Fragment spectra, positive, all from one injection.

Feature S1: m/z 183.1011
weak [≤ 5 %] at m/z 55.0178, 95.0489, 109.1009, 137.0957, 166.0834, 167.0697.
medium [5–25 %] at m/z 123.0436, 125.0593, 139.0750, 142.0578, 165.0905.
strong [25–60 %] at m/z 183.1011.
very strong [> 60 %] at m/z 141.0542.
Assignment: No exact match. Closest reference: 2-Methyl-5-(prop-1-en-2-yl)cyclohex-3-enone, C=C(C)C1C=CC(C)C(=O)C1 ([M+H]+ 151.1117), shifted by +31.9898 (+O2). Ion C10H15O3+, neutral C10H14O3. Reads as two more oxygens. Treat the relationship as a lead only. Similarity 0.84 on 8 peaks. RT 4.7 min.
Assigned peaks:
95.0489 = C6H7O+ (loss of C4H8O2)
109.1009 = C8H13+ (loss of C2H2O3)
123.0436 = C7H7O2+ (loss of C3H8O)
125.0593 = C7H9O2+ (loss of C3H6O)
139.0750 = C8H11O2+ (loss of C2H4O)
141.0542 = C7H9O3+ (loss of C3H6)
165.0905 = C10H13O2+ (loss of H2O)
183.1011 = C10H15O3+ (precursor)

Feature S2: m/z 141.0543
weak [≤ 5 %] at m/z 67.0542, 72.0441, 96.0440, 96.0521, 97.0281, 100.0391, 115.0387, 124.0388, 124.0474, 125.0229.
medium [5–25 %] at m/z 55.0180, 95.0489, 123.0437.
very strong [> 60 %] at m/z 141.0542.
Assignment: Ion formula C7H9O3+; adduct and structure open. RT 4.7 min.
Assigned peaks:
55.0180 = C3H3O+ (loss of C4H6O2)
67.0542 = C5H7+ (loss of C2H2O3)
95.0489 = C6H7O+ (loss of CH2O2)
97.0281 = C5H5O2+ (loss of C2H4O)
115.0387 = C5H7O3+ (loss of C2H2)
123.0437 = C7H7O2+ (loss of H2O)
125.0229 = C6H5O3+ (loss of CH4)
141.0542 = C7H9O3+ (precursor)

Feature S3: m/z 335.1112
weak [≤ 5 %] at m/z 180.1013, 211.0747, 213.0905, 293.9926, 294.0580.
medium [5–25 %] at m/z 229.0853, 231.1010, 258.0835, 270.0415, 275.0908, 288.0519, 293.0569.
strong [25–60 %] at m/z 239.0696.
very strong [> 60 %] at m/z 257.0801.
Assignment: C17H19O7+; most likely C17H18O7 as [M+H]+. No structure assigned. RT 4.7 min.
Assigned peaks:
213.0905 = C14H13O2+
229.0853 = C14H13O3+
231.1010 = C14H15O3+
239.0696 = C15H11O3+ (loss of C2H8O4)
257.0801 = C15H13O4+ (loss of C2H6O3)
275.0908 = C15H15O5+ (loss of C2H4O2)

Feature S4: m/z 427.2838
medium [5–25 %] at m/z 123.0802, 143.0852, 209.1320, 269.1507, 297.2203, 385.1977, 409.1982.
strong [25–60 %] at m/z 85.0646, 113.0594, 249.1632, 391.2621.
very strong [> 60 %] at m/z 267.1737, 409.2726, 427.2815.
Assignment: Ion formula C27H39O4+; adduct and structure open. RT 4.7 min.
Assigned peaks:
85.0646 = C5H9O+
113.0594 = C6H9O2+
123.0802 = C8H11O+
143.0852 = C11H11+
209.1320 = C16H17+
249.1632 = C19H21+
267.1737 = C19H23O+
297.2203 = C21H29O+
391.2621 = C27H35O2+ (loss of 2 H2O)
409.2726 = C27H37O3+ (loss of H2O)
427.2815 = C27H39O4+ (precursor)

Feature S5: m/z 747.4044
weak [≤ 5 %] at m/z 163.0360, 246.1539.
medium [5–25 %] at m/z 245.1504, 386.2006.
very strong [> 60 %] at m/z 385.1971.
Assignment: Ion formula C42H60NaO10+; adduct and structure open. Class: Naphthopyrans. RT 4.8 min.
Assigned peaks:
163.0360 = C7H8NaO3+
245.1504 = C14H22NaO2+
385.1971 = C21H30NaO5+

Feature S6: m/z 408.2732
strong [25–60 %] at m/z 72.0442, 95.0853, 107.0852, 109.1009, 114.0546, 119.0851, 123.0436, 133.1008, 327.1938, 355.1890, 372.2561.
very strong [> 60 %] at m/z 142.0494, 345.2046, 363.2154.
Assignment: Ion formula C23H38NO5+; adduct and structure open. RT 4.8 min.
Assigned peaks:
72.0442 = C3H6NO+
95.0853 = C7H11+
107.0852 = C8H11+
109.1009 = C8H13+
114.0546 = C5H8NO2+
119.0851 = C9H11+
123.0436 = C7H7O2+
133.1008 = C10H13+
142.0494 = C6H8NO3+
327.1938 = C21H27O3+ (loss of C2H11NO2)
345.2046 = C21H29O4+ (loss of C2H9NO)
363.2154 = C21H31O5+ (loss of C2H7N)

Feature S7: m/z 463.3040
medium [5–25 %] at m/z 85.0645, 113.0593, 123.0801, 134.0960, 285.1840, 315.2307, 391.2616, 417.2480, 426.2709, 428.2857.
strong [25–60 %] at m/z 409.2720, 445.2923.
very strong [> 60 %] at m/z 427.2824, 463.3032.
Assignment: C27H43O6+; most likely C27H42O6 as [M+H]+. No structure assigned. RT 4.8 min.
Assigned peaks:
85.0645 = C5H9O+
113.0593 = C6H9O2+
123.0801 = C8H11O+
285.1840 = C19H25O2+
315.2307 = C21H31O2+
391.2616 = C27H35O2+ (loss of H8O4)
409.2720 = C27H37O3+ (loss of 3 H2O)
427.2824 = C27H39O4+ (loss of 2 H2O)
445.2923 = C27H41O5+ (loss of H2O)
463.3032 = C27H43O6+ (precursor)

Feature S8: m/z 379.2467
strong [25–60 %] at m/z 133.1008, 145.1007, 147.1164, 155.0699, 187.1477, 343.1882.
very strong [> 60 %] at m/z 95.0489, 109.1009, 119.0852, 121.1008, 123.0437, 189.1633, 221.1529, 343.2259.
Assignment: Ion formula C22H35O5+; adduct and structure open. RT 4.8 min.
Assigned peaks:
95.0489 = C6H7O+
109.1009 = C8H13+
119.0852 = C9H11+
121.1008 = C9H13+
123.0437 = C7H7O2+
133.1008 = C10H13+
145.1007 = C11H13+
147.1164 = C11H15+
155.0699 = C8H11O3+
187.1477 = C14H19+
189.1633 = C14H21+
221.1529 = C14H21O2+
343.2259 = C22H31O3+ (loss of 2 H2O)

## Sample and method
Sample origin: Alternaria
Mass spectrometer: Q Exactive
Sample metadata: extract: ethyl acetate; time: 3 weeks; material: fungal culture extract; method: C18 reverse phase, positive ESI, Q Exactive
Study: Chemical and Genetic Fungal Diversity
